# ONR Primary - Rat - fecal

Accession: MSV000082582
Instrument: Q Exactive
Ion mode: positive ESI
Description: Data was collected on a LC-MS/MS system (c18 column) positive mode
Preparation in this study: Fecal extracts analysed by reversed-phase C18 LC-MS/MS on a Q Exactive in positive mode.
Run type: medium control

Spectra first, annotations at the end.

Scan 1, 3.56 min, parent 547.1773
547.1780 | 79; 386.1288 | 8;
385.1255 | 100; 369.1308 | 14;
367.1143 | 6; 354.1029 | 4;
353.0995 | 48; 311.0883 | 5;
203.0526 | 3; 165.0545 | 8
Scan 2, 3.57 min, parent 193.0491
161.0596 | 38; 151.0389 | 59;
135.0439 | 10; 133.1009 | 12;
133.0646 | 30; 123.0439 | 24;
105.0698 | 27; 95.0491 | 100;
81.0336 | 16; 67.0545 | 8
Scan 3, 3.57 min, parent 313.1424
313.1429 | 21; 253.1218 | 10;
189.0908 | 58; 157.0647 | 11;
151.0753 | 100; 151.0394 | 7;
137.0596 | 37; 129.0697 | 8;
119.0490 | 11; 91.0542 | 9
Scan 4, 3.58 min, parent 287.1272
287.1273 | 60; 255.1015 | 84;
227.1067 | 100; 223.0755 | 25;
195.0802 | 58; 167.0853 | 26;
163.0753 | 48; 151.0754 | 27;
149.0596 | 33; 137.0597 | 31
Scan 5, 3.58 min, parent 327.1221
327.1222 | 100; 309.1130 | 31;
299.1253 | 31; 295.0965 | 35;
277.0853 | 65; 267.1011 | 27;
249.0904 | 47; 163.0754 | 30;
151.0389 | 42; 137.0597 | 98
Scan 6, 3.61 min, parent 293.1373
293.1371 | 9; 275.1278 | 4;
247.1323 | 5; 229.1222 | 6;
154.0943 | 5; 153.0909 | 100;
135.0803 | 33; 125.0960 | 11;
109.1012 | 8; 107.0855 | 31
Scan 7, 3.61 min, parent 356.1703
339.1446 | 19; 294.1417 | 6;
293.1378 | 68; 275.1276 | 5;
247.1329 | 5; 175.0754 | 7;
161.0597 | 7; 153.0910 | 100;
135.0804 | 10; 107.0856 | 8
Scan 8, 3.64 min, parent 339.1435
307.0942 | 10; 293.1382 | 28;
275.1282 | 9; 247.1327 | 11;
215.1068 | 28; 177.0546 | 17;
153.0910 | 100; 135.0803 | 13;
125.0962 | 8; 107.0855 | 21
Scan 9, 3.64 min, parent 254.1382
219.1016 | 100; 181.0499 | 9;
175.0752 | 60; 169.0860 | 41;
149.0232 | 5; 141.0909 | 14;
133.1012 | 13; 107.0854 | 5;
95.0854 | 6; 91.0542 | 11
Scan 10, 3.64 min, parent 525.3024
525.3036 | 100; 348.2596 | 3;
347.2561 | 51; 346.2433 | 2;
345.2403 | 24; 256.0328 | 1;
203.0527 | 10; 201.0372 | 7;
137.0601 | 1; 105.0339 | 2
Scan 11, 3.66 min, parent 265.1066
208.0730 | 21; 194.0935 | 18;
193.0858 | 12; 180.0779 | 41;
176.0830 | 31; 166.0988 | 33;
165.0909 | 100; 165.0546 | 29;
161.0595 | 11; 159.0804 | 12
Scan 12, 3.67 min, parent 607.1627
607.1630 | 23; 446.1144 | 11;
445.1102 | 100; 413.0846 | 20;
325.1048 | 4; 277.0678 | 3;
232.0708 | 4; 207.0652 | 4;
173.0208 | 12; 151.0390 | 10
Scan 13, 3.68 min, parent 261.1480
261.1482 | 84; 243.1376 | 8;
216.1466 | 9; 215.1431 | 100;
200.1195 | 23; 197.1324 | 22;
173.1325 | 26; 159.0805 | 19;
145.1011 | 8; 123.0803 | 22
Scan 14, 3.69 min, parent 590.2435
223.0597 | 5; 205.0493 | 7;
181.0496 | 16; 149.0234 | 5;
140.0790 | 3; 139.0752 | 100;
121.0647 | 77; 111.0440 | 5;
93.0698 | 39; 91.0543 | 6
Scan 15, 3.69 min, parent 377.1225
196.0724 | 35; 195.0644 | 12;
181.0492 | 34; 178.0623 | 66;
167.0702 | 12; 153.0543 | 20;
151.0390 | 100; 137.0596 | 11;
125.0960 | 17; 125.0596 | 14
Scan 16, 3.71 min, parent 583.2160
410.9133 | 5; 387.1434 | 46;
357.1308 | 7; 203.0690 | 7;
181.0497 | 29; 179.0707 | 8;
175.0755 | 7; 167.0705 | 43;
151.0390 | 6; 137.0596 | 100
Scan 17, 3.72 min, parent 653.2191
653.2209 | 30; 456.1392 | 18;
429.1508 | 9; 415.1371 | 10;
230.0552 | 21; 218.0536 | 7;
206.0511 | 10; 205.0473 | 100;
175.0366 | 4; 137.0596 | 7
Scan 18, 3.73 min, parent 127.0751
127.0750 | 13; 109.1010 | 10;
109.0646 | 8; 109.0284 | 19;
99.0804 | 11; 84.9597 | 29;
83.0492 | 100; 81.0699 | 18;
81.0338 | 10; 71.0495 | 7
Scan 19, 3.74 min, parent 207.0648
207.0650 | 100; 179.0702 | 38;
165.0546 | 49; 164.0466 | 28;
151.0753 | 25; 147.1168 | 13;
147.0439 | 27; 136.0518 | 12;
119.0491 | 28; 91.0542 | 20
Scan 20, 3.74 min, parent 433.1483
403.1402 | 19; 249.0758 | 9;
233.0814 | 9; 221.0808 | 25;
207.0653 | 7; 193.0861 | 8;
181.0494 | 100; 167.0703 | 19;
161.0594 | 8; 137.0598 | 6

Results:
1 (547.1773): C25H32NaO12+; most likely C25H32O12 as [M+Na]+. No structure assigned. (p = 0.98).
Ranked candidates for C25H32O12 [M+Na]+: Ligstroside, CC=C1C(OC2OC(CO)C(O)C(O)C2O)OC=C(C(=O)OC)C1CC(=O)OCCc1ccc(O)cc1 0.50; CC=C1C(OC2OC(CO)C(O)C(O)C2O)OC=C(C(=O)OC)C1CC(=O)Oc1ccccc1CCO 0.04; other 0.46
Peak assignments: 165.0545 C9H9O3+; 311.0883 C16H16NaO5+; 353.0995 C18H18NaO6+ (loss of C7H14O6); 367.1143 C19H20NaO6+ (loss of C6H12O6); 369.1308 C19H22NaO6+ (loss of C6H10O6); 385.1255 C19H22NaO7+ (loss of C6H10O5); 547.1780 precursor
2 (193.0491): Ion formula C10H9O4+; adduct and structure open.
Peak assignments: 81.0336 C5H5O+ (loss of C5H4O3); 95.0491 C6H7O+ (loss of C4H2O3); 105.0698 C8H9+ (loss of C2O4); 123.0439 C7H7O2+ (loss of C3H2O2); 135.0439 C8H7O2+ (loss of C2H2O2); 151.0389 C8H7O3+ (loss of C2H2O)
3 (313.1424): Level 3: related to the [M+H-H2O]+ ion of 1-(4-hydroxy-3-methoxyphenyl)-6-methoxy-2,3-dimethyl-3,4-dihydro-1H-naphthalene-2,7-diol, COc1cc(C2c3cc(O)c(OC)cc3CC(C)C2(C)O)ccc1O, with -CH2 (-14.0157 Da). That gives C19H21O4+. The formula is firmer than the structure.
Peak assignments: 91.0542 C7H7+; 119.0490 C8H7O+ (loss of C11H14O3); 129.0697 C10H9+ (loss of C9H12O4); 137.0596 C8H9O2+ (loss of C11H12O2); 151.0753 C9H11O2+ (loss of C10H10O2); 157.0647 C11H9O+ (loss of C8H12O3); 189.0908 C12H13O2+ (loss of C7H8O2); 313.1429 precursor
4 (287.1272): C17H19O4+; most likely C17H18O4 as [M+H]+. No structure assigned. Class: Stilbenes.
Peak assignments: 137.0597 C8H9O2+ (loss of C9H10O2); 149.0596 C9H9O2+ (loss of C8H10O2); 151.0754 C9H11O2+ (loss of C8H8O2); 163.0753 C10H11O2+ (loss of C7H8O2); 167.0853 C13H11+ (loss of C4H8O4); 195.0802 C14H11O+ (loss of C3H8O3); 223.0755 C15H11O2+ (loss of C2H8O2); 227.1067 C15H15O2+ (loss of C2H4O2); 255.1015 C16H15O3+ (loss of CH4O); 287.1273 precursor
5 (327.1221): Ion formula C19H19O5+; adduct and structure open. (p = 1.00).
Peak assignments: 137.0597 C8H9O2+ (loss of C11H10O3); 151.0389 C8H7O3+ (loss of C11H12O2); 163.0754 C10H11O2+ (loss of C9H8O3); 249.0904 C17H13O2+ (loss of C2H6O3); 267.1011 C17H15O3+ (loss of C2H4O2); 277.0853 C18H13O3+ (loss of CH6O2); 295.0965 C18H15O4+ (loss of CH4O); 309.1130 C19H17O4+ (loss of H2O); 327.1222 precursor
6 (293.1373): Ion formula C16H21O5+; adduct and structure open. (p = 1.00) Co-elutes with 7, which gives this ion as a fragment: possibly formed in the source.
Peak assignments: 107.0855 C8H11+ (loss of C8H10O5); 109.1012 C8H13+ (loss of C8H8O5); 125.0960 C8H13O+ (loss of C8H8O4); 135.0803 C9H11O+ (loss of C7H10O4); 153.0909 C9H13O2+ (loss of C7H8O3); 229.1222 C15H17O2+ (loss of CH2O2 + H2O); 247.1323 C15H19O3+ (loss of CH2O2); 275.1278 C16H19O4+ (loss of H2O); 293.1371 precursor
7 (356.1703): C17H26NO7+; most likely C17H22O7 as [M+NH4]+. No structure assigned.
Peak assignments: 107.0856 C8H11+; 135.0804 C9H11O+; 153.0910 C9H13O2+; 161.0597 C10H9O2+ (loss of C7H17NO5); 175.0754 C11H11O2+ (loss of C6H15NO5); 247.1329 C15H19O3+ (loss of C2H7NO4); 275.1276 C16H19O4+ (loss of CH7NO3); 293.1378 C16H21O5+ (loss of CH5NO2); 339.1446 C17H23O7+ (loss of NH3)
8 (339.1435): Ion formula C17H23O7+; adduct and structure open. Possibly an in-source product of 7.
Peak assignments: 107.0855 C8H11+; 125.0962 C8H13O+; 135.0803 C9H11O+; 153.0910 C9H13O2+ (loss of C8H10O5); 177.0546 C10H9O3+ (loss of C7H14O4); 215.1068 C14H15O2+ (loss of C3H8O5); 247.1327 C15H19O3+ (loss of C2H4O4); 275.1282 C16H19O4+ (loss of CH2O2 + H2O); 293.1382 C16H21O5+ (loss of CH2O2)
9 (254.1382): C13H20NO4+; most likely C13H16O4 as [M+NH4]+. No structure assigned. (p = 0.93).
Peak assignments: 91.0542 C7H7+ (loss of C6H13NO4); 95.0854 C7H11+ (loss of C6H9NO4); 107.0854 C8H11+ (loss of C5H9NO4); 133.1012 C10H13+ (loss of C3H7NO4); 141.0909 C8H13O2+ (loss of C5H7NO2); 169.0860 C9H13O3+ (loss of C4H7NO); 175.0752 C11H11O2+ (loss of C2H9NO2); 181.0499 C9H9O4+ (loss of C4H11N); 219.1016 C13H15O3+ (loss of H2O + NH3)
10 (525.3024): C26H46NaO9+; most likely C26H46O9 as [M+Na]+. No structure assigned. (p = 0.96).
Peak assignments: 201.0372 C6H10NaO6+; 203.0527 C6H12NaO6+; 345.2403 C20H34NaO3+ (loss of C6H12O6); 347.2561 C20H36NaO3+ (loss of C6H10O6); 525.3036 precursor
11 (265.1066): Ion formula C14H17O5+; adduct and structure open.
Peak assignments: 159.0804 C11H11O+ (loss of C3H6O4); 161.0595 C10H9O2+ (loss of C4H8O3); 165.0546 C9H9O3+ (loss of C5H8O2); 165.0909 C10H13O2+ (loss of C4H4O3); 166.0988 C10H14O2+•; 176.0830 C11H12O2+•; 180.0779 C10H12O3+•; 193.0858 C11H13O3+ (loss of C3H4O2); 194.0935 C11H14O3+•; 208.0730 C11H12O4+•
12 (607.1627): C26H32NaO15+; most likely C26H32O15 as [M+Na]+. No structure assigned.
Ranked candidates for C26H32O15 [M+Na]+: COC(=O)C1=COC(OC2OC(CO)C(O)C(O)C2O)C2C(CO)C(O)C(OC(=O)C=Cc3ccc(O)c(O)c3)C12 0.06; COC(=O)C1=COC(OC2OC(OC)C(O)C(O)C2O)C2C(CO)C(O)C(OC(=O)C=Cc3ccc(O)c(O)c3)C12 0.05; other 0.89
Peak assignments: 151.0390 C8H7O3+; 173.0208 C8H6NaO3+; 207.0652 C11H11O4+; 413.0846 C19H18NaO9+ (loss of C7H14O6); 445.1102 C20H22NaO10+ (loss of C6H10O5); 607.1630 precursor
13 (261.1480): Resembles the [M+H]+ spectrum of Terrecyclic Acid (C=C1C(=O)CC2C3CCC(C(=O)O)C12CC3(C)C, m/z 249.1485); the precursor differs by +C. Ion C16H21O3+, neutral C16H20O3. The link is tentative.
Peak assignments: 123.0803 C8H11O+ (loss of C8H10O2); 145.1011 C11H13+ (loss of C5H8O3); 159.0805 C11H11O+ (loss of C5H10O2); 173.1325 C13H17+ (loss of C3H4O3); 197.1324 C15H17+ (loss of CH2O2 + H2O); 215.1431 C15H19O+ (loss of CH2O2); 243.1376 C16H19O2+ (loss of H2O); 261.1482 precursor
14 (590.2435): C26H40NO14+; most likely C26H36O14 as [M+NH4]+. No structure assigned.
Peak assignments: 91.0543 C7H7+; 93.0698 C7H9+; 111.0440 C6H7O2+; 121.0647 C8H9O+; 139.0752 C8H11O2+; 149.0234 C8H5O3+; 181.0496 C9H9O4+; 205.0493 C11H9O4+; 223.0597 C11H11O5+
15 (377.1225): C19H21O8+; most likely C19H20O8 as [M+H]+. No structure assigned.
Peak assignments: 125.0596 C7H9O2+; 125.0960 C8H13O+; 137.0596 C8H9O2+; 151.0390 C8H7O3+; 153.0543 C8H9O3+; 167.0702 C9H11O3+; 178.0623 C10H10O3+•; 181.0492 C9H9O4+ (loss of C10H12O4); 195.0644 C10H11O4+ (loss of C9H10O4); 196.0724 C10H12O4+•
16 (583.2160): Ion formula C31H35O11+; adduct and structure open. Class: Furanoid lignans.
Peak assignments: 137.0596 C8H9O2+; 151.0390 C8H7O3+; 167.0705 C9H11O3+; 175.0755 C11H11O2+; 179.0707 C10H11O3+; 181.0497 C9H9O4+; 387.1434 C21H23O7+ (loss of C10H12O4)
17 (653.2191): C32H38NaO13+; most likely C32H38O13 as [M+Na]+. No structure assigned. (p = 0.97).
Peak assignments: 137.0596 C8H9O2+; 205.0473 C9H10NaO4+; 230.0552 C11H11NaO4+•; 415.1371 C20H24NaO8+; 429.1508 C21H26NaO8+; 456.1392 C22H25NaO9+•; 653.2209 precursor
18 (127.0751): Ion formula C7H11O2+; adduct and structure open.
Ranked candidates for C7H10O2 [M+H]+: 5-methyl-3-oxohex-4-enal, CC(C)=CC(=O)CC=O 0.16; ethenyl 3-methylbut-2-enoate, C=COC(=O)C=C(C)C 0.08; other 0.76
Peak assignments: 71.0495 C4H7O+ (loss of C3H4O); 81.0338 C5H5O+ (loss of C2H6O); 81.0699 C6H9+ (loss of CH2O2); 83.0492 C5H7O+ (loss of C2H4O); 99.0804 C6H11O+ (loss of CO); 109.0646 C7H9O+ (loss of H2O); 127.0750 precursor
19 (207.0648): C11H11O4+; most likely C11H10O4 as [M+H]+. No structure assigned. (p = 0.93).
Peak assignments: 91.0542 C7H7+ (loss of C4H4O4); 119.0491 C8H7O+ (loss of C3H4O3); 136.0518 C8H8O2+•; 147.0439 C9H7O2+ (loss of C2H4O2); 151.0753 C9H11O2+ (loss of C2O2); 164.0466 C9H8O3+•; 165.0546 C9H9O3+ (loss of C2H2O); 179.0702 C10H11O3+ (loss of CO); 207.0650 precursor
20 (433.1483): C22H25O9+; most likely C22H24O9 as [M+H]+. No structure assigned. (p = 0.85).
Peak assignments: 137.0598 C8H9O2+; 161.0594 C10H9O2+; 167.0703 C9H11O3+; 181.0494 C9H9O4+; 193.0861 C11H13O3+; 207.0653 C11H11O4+; 221.0808 C12H13O4+; 233.0814 C13H13O4+; 249.0758 C13H13O5+ (loss of C9H12O4)
